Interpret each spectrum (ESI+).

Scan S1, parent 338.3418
strong (>30%): 338.3422 [precursor]
medium (5-30%): 83.0859 [C6H11+] 95.0859 [C7H11+] 97.1015 [C7H13+] 109.1017 [C8H13+] 126.0551 303.3051 [C22H39+ (loss of H2O + NH3)] 321.3154 [C22H41O+ (loss of NH3)]
weak (<5%): 152.0708 322.3191
Annotation: Likely formula C22H43NO ([M+H]+, ion C22H44NO+). Class: Fatty Acyls. (p = 0.97). RT = 17.4 min

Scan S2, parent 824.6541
strong (>30%): 184.0725 [C5H15NO4P+]
medium (5-30%): 104.0705 [C4H10NO2+] 185.0754 412.3769 [C25H50NO3+] 824.6503 [precursor]
weak (<5%): 118.0853 124.9999 410.3619 420.3428 432.3442 [C27H46NO3+]
Annotation: Level 3: PC O-40:4 | C48H90NO7P | [M+H]+. RT = 17.4 min

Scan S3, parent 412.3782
strong (>30%): 104.0703 [C4H10NO2+]
medium (5-30%): 105.0737 118.0859 [C5H12NO2+] 410.3612 412.3769 [precursor]
weak (<5%): 90.0547 [C3H8NO2+] 95.0853
Annotation: Likely formula C25H49NO3 ([M+H]+, ion C25H50NO3+). Class: Carboxylic acids and derivatives. (p = 0.98). RT = 17.5 min

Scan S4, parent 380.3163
strong (>30%): 104.0703 [C4H10NO2+] 380.3147 [precursor]
medium (5-30%): 118.0855 [C5H12NO2+] 126.0542 [C6H8NO2+] 128.0699 [C6H10NO2+] 140.0706 [C7H10NO2+] 154.0488 [C7H8NO3+] 166.0857 [C9H12NO2+] 378.2991
weak (<5%): 152.0702 [C8H10NO2+]
Annotation: Likely formula C23H41NO3 ([M+H]+, ion C23H42NO3+). Class: Pyrrolidines. (p = 0.96). RT = 17.5 min.
Candidates for C23H41NO3 [M+H]+, with the chance of each: CCCCC(C)CCCCCCCCCCC(O)=C1C(=O)C(C)N(C)C1=O 35%; CCC(C)CC(C)CCCCCCCCCCC(O)=C1C(=O)CN(C)C1=O 4%; CC(C)CCC(C)CCCCCCCCCCC(O)=C1C(=O)CN(C)C1=O 4%; something else 57%

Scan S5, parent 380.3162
strong (>30%): 104.0707 [C4H10NO2+] 380.3154 [precursor]
medium (5-30%): 126.0545 [C6H8NO2+] 128.0702 [C6H10NO2+] 140.0704 [C7H10NO2+] 166.0860 [C9H12NO2+] 378.2997
weak (<5%): 109.1009 [C8H13+] 152.0707 [C8H10NO2+] 154.0500 [C7H8NO3+]
Annotation: Likely formula C23H41NO3 ([M+H]+, ion C23H42NO3+). Class: Pyrrolidines. (p = 0.96). RT = 17.5 min.
Candidates for C23H41NO3 [M+H]+, with the chance of each: CCCCC(C)CCCCCCCCCCC(O)=C1C(=O)C(C)N(C)C1=O 35%; CCC(C)CC(C)CCCCCCCCCCC(O)=C1C(=O)CN(C)C1=O 4%; CC(C)CCC(C)CCCCCCCCCCC(O)=C1C(=O)CN(C)C1=O 4%; something else 57%

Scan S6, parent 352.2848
strong (>30%): 352.2844 [precursor]
medium (5-30%): 114.0552 [C5H8NO2+] 126.0550 [C6H8NO2+] 152.0703 [C8H10NO2+]
weak (<5%): 95.0859 [C7H11+] 124.0756 [C7H10NO+] 127.0580 140.0707 [C7H10NO2+] 166.0865 [C9H12NO2+] 350.2682
Annotation: Level 3: related to the [M+H]+ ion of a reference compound, CCCCCCCCCCCCCC(=O)c1c(O)c(C)n(C)c1O, with +CH2 (+14.0157 Da). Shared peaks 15, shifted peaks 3. Ion C21H38NO3+, neutral C21H37NO3. Probably one more CH2 (methylated form or homolog); the site is not known. Treat the relationship as a lead only. RT = 17.5 min

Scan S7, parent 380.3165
strong (>30%): 104.0708 [C4H10NO2+] 380.3159 [precursor]
medium (5-30%): 126.0549 [C6H8NO2+] 128.0712 [C6H10NO2+] 140.0709 [C7H10NO2+] 154.0501 [C7H8NO3+] 166.0868 [C9H12NO2+] 378.3008
weak (<5%): 110.0604 [C6H8NO+] 152.0711 [C8H10NO2+]
Annotation: Likely formula C23H41NO3 ([M+H]+, ion C23H42NO3+). Class: Pyrrolidines. (p = 0.96). RT = 17.5 min.
Candidates for C23H41NO3 [M+H]+, with the chance of each: CCCCC(C)CCCCCCCCCCC(O)=C1C(=O)C(C)N(C)C1=O 35%; CCC(C)CC(C)CCCCCCCCCCC(O)=C1C(=O)CN(C)C1=O 4%; CC(C)CCC(C)CCCCCCCCCCC(O)=C1C(=O)CN(C)C1=O 4%; something else 57%

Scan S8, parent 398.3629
strong (>30%): 118.0861 [C5H12NO2+]
medium (5-30%): 104.0707 [C4H10NO2+] 119.0895 366.3365 [C23H44NO2+ (loss of CH4O)] 398.3624 [precursor]
Annotation: Likely formula C24H47NO3 ([M+H]+, ion C24H48NO3+). Class: Carboxylic acids and derivatives. (p = 0.96). RT = 17.5 min

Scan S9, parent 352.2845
strong (>30%): 352.2841 [precursor]
medium (5-30%): 114.0550 [C5H8NO2+] 126.0550 [C6H8NO2+] 140.0710 [C7H10NO2+] 152.0704 [C8H10NO2+]
weak (<5%): 95.0858 [C7H11+] 124.0756 [C7H10NO+] 127.0584 166.0857 [C9H12NO2+] 350.2701
Annotation: Level 3: related to the [M+H]+ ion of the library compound, CCCCCCCCCCCCCC(=O)c1c(O)c(C)n(C)c1O, with +CH2 (+14.0157 Da). (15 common, 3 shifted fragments) Likely C21H37NO3, observed as [M+H]+. Reads as one more CH2 (methylated form or homolog). The formula is firmer than the structure. RT = 17.5 min

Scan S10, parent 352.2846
strong (>30%): 352.2835 [precursor]
medium (5-30%): 114.0548 [C5H8NO2+] 126.0547 [C6H8NO2+] 140.0701 [C7H10NO2+] 152.0699 [C8H10NO2+]
weak (<5%): 95.0855 [C7H11+] 98.0597 [C5H8NO+] 124.0750 [C7H10NO+] 166.0861 [C9H12NO2+] 350.2681
Annotation: Likely formula C21H37NO3 ([M+H]+, ion C21H38NO3+). (p = 0.99). RT = 17.6 min

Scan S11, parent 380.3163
strong (>30%): 380.3143 [precursor]
medium (5-30%): 128.0701 [C6H10NO2+] 140.0701 [C7H10NO2+] 166.0859 [C9H12NO2+]
weak (<5%): 81.0699 [C6H9+] 95.0855 [C7H11+] 104.0705 109.1009 [C8H13+] 110.0598 [C6H8NO+] 112.0753 [C6H10NO+]
Annotation: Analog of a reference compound (CCCCCCCCCCCCCCCC(=O)c1c(O)c(C)n(C)c1O); mass difference +14.0157, +CH2. 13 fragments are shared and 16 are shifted. Likely C23H41NO3, observed as [M+H]+. Most simply one more CH2 (methylated form or homolog), position undetermined. The scaffold is a hypothesis. RT = 17.6 min

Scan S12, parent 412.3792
strong (>30%): 90.0549 [C3H8NO2+] 104.0704 [C4H10NO2+] 412.3770 [precursor]
medium (5-30%): 95.0855 [C7H11+] 118.0861 [C5H12NO2+] 410.3618
weak (<5%): 71.0858 91.0581 105.0735 109.1008
Annotation: Likely formula C25H49NO3 ([M+H]+, ion C25H50NO3+). Class: Carboxylic acids and derivatives. (p = 0.99). RT = 17.6 min

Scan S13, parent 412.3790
strong (>30%): 90.0551 [C3H8NO2+] 104.0705 [C4H10NO2+] 412.3777 [precursor]
medium (5-30%): 118.0861 [C5H12NO2+] 410.3619
weak (<5%): 81.0698 91.0584 95.0854 [C7H11+] 105.0739 109.1011
Annotation: Likely formula C25H49NO3 ([M+H]+, ion C25H50NO3+). Class: Carboxylic acids and derivatives. (p = 0.99). RT = 17.6 min

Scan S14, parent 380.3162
strong (>30%): 380.3164 [precursor]
medium (5-30%): 128.0706 [C6H10NO2+] 140.0706 [C7H10NO2+] 166.0864 [C9H12NO2+]
weak (<5%): 81.0703 [C6H9+] 95.0857 [C7H11+] 109.1015 [C8H13+] 110.0603 [C6H8NO+] 112.0760 [C6H10NO+] 154.0862 [C8H12NO2+]
Annotation: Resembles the [M+H]+ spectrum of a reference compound (CCCCCCCCCCCCCCCC(=O)c1c(O)c(C)n(C)c1O, m/z 366.3003); the precursor differs by +CH2. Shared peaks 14, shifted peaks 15. Ion C23H42NO3+, neutral C23H41NO3. Probably one more CH2 (methylated form or homolog); the site is not known. Treat the relationship as a lead only. RT = 17.7 min

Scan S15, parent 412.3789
strong (>30%): 90.0554 [C3H8NO2+] 104.0708 [C4H10NO2+] 118.0863 [C5H12NO2+] 410.3634 412.3788 [precursor]
medium (5-30%): 95.0860 [C7H11+]
weak (<5%): 91.0589 105.0733 109.1016 119.0890
Annotation: Likely formula C25H49NO3 ([M+H]+, ion C25H50NO3+). (p = 0.99). RT = 17.7 min

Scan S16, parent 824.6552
strong (>30%): 184.0733 [C5H15NO4P+]
medium (5-30%): 104.0707 [C4H10NO2+] 118.0864 [C5H12NO2+] 185.0766 398.3629 [C24H48NO3+] 424.3788 [C26H50NO3+] 824.6532 [precursor]
weak (<5%): 124.9998 412.3788 425.3825
Annotation: Likely formula C48H90NO7P ([M+H]+, ion C48H91NO7P+). Class: Glycerophospholipids. (p = 0.94). RT = 17.7 min

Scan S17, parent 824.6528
strong (>30%): 184.0731 [C5H15NO4P+]
medium (5-30%): 118.0864 [C5H12NO2+] 185.0760 824.6525 [precursor]
weak (<5%): 86.0963 104.0711 124.9997 398.3623 412.3779 424.3787 [C26H50NO3+]
Annotation: Lipid: PC O-40:4 (C48H90NO7P, [M+H]+). RT = 17.7 min

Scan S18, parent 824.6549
strong (>30%): 104.0707 [C4H10NO2+] 184.0728 [C5H15NO4P+]
medium (5-30%): 118.0861 [C5H12NO2+] 185.0764 398.3622 [C24H48NO3+] 424.3781 [C26H50NO3+] 425.3821 824.6508 [precursor]
weak (<5%): 399.3662 412.3788 [C25H50NO3+]
Annotation: [M+H]+ of PC O-40:4, C48H90NO7P (rule-based lipid annotation). Sum composition; the individual chains are not resolved. RT = 17.8 min

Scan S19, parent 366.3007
strong (>30%): 366.2995 [precursor]
medium (5-30%): 126.0545 [C6H8NO2+] 140.0705 [C7H10NO2+] 152.0703 [C8H10NO2+] 166.0860 [C9H12NO2+] 364.2836
weak (<5%): 104.0703 110.0596 [C6H8NO+] 128.0700 [C6H10NO2+]
Annotation: C22H39NO3, [M+H]+: CCCCCCCCCCCCCCCC(=O)c1c(O)c(C)n(C)c1O or an isomer (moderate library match). Branching and double-bond position are not determined by this spectrum. RT = 17.9 min

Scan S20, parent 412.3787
strong (>30%): 104.0703 [C4H10NO2+] 118.0858 [C5H12NO2+]
medium (5-30%): 119.0892 380.3506 [C24H46NO2+ (loss of CH4O)] 412.3764 [precursor]
weak (<5%): 105.0737
Annotation: Likely formula C25H49NO3 ([M+H]+, ion C25H50NO3+). Class: Carboxylic acids and derivatives. (p = 0.97). RT = 18.0 min

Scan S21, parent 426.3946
strong (>30%): 90.0550 [C3H8NO2+] 104.0705 [C4H10NO2+] 426.3935 [precursor]
medium (5-30%): 118.0861 [C5H12NO2+] 424.3759
weak (<5%): 91.0585 95.0857 [C7H11+] 109.1011
Annotation: Likely formula C26H51NO3 ([M+H]+, ion C26H52NO3+). Class: Carboxylic acids and derivatives. (p = 0.94). RT = 18.0 min

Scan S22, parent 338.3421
strong (>30%): 338.3405 [precursor]
medium (5-30%): 81.0701 [C6H9+] 83.0860 [C6H11+] 95.0849 [C7H11+] 97.1014 [C7H13+] 111.1164 [C8H15+] 126.0545 152.0702 303.3031 [C22H39+ (loss of H2O + NH3)] 321.3144 [C22H41O+ (loss of NH3)]
Annotation: Likely formula C22H43NO ([M+H]+, ion C22H44NO+). Class: Fatty Acyls. (p = 0.93). RT = 18.1 min

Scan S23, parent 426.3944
strong (>30%): 90.0550 [C3H8NO2+] 104.0704 [C4H10NO2+] 426.3930 [precursor]
medium (5-30%): 95.0856 [C7H11+] 105.0736 118.0860 [C5H12NO2+] 424.3775
weak (<5%): 109.1004 [C8H13+]
Annotation: Likely formula C26H51NO3 ([M+H]+, ion C26H52NO3+). Class: Carboxylic acids and derivatives. (p = 0.94). RT = 18.1 min

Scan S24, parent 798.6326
strong (>30%): 184.0730 [C5H15NO4P+]
medium (5-30%): 86.0969 [C5H12N+] 146.9816 796.6191 798.6340 [precursor]
weak (<5%): 124.9986 [C2H6O4P+] 185.0764
Annotation: Likely formula C46H88NO7P ([M+H]+, ion C46H89NO7P+). Class: Glycerophospholipids. (p = 0.96). RT = 21.6 min

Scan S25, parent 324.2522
strong (>30%): 324.2523 [precursor]
medium (5-30%): 126.0540 [C6H8NO2+] 140.0697 [C7H10NO2+] 152.0690 [C8H10NO2+] 166.0851 [C9H12NO2+] 322.2368
weak (<5%): 81.0700 [C6H9+] 95.0852 [C7H11+] 128.0698 [C6H10NO2+] 154.0494 [C7H8NO3+]
Annotation: Likely formula C19H33NO3 ([M+H]+, ion C19H34NO3+). Class: Pyrrolidines. (p = 0.99). RT = 24.6 min.
Candidates for C19H33NO3 [M+H]+, with the chance of each: Melophlin O, CCC(C)CCCCCCCCC(O)=C1C(=O)C(C)N(C)C1=O 15%; Melophlin N, CC(C)CCCCCCCCCC(O)=C1C(=O)C(C)N(C)C1=O 12%; Melophlin C, CCCCCCCC(C)CCCC(O)=C1C(=O)C(C)N(C)C1=O 9%; melophlin B, CCCCCCCCC(C)CCC(O)=C1C(=O)C(C)N(C)C1=O 6%; something else 58%

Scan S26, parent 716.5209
strong (>30%): 184.0725 [C5H15NO4P+] 561.4881 [C36H65O4+] 716.5237 [precursor]
medium (5-30%): 95.0855 [C7H11+] 97.1004 [C7H13+] 109.1005 [C8H13+] 121.1005 [C9H13+] 135.1163 [C10H15+] 185.0750 562.4915
Annotation: Composition C39H75NO8P+; not identified further. (p = 0.98). RT = 24.6 min

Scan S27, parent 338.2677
strong (>30%): 338.2686 [precursor]
medium (5-30%): 126.0545 [C6H8NO2+] 140.0701 [C7H10NO2+] 152.0702 [C8H10NO2+]
weak (<5%): 95.0854 [C7H11+] 97.1009 [C7H13+] 114.0545 [C5H8NO2+] 166.0858 [C9H12NO2+] 321.3149 336.2527
Annotation: C20H35NO3, [M+H]+: CCCCCCCCCCCCCC(=O)c1c(O)c(C)n(C)c1O or an isomer (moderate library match). The spectrum does not place double bonds or branches. RT = 25.0 min

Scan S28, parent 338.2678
strong (>30%): 338.2679 [precursor]
medium (5-30%): 126.0542 [C6H8NO2+] 140.0697 [C7H10NO2+] 152.0698 [C8H10NO2+]
weak (<5%): 81.0695 [C6H9+] 95.0850 [C7H11+] 97.1008 [C7H13+] 114.0544 [C5H8NO2+] 166.0854 [C9H12NO2+] 321.3137
Annotation: C20H35NO3, [M+H]+: CCCCCCCCCCCCCC(=O)c1c(O)c(C)n(C)c1O or an isomer (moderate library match). Branching and double-bond position are not determined by this spectrum. RT = 25.0 min

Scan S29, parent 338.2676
strong (>30%): 338.2681 [precursor]
medium (5-30%): 126.0544 [C6H8NO2+] 140.0700 [C7H10NO2+] 152.0699 [C8H10NO2+]
weak (<5%): 83.0852 [C6H11+] 95.0852 [C7H11+] 114.0545 [C5H8NO2+] 124.0753 [C7H10NO+] 166.0856 [C9H12NO2+] 321.3148
Annotation: [M+H]+ of C20H35NO3; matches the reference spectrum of CCCCCCCCCCCCCC(=O)c1c(O)c(C)n(C)c1O. Chain isomers are possible. RT = 25.0 min

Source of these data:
Source: Melophlus (sponge)
Extract: dichloromethane-methanol (1:1)
Setting: Guam
Method: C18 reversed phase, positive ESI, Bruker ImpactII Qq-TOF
Material: frozen sponge tissue
Data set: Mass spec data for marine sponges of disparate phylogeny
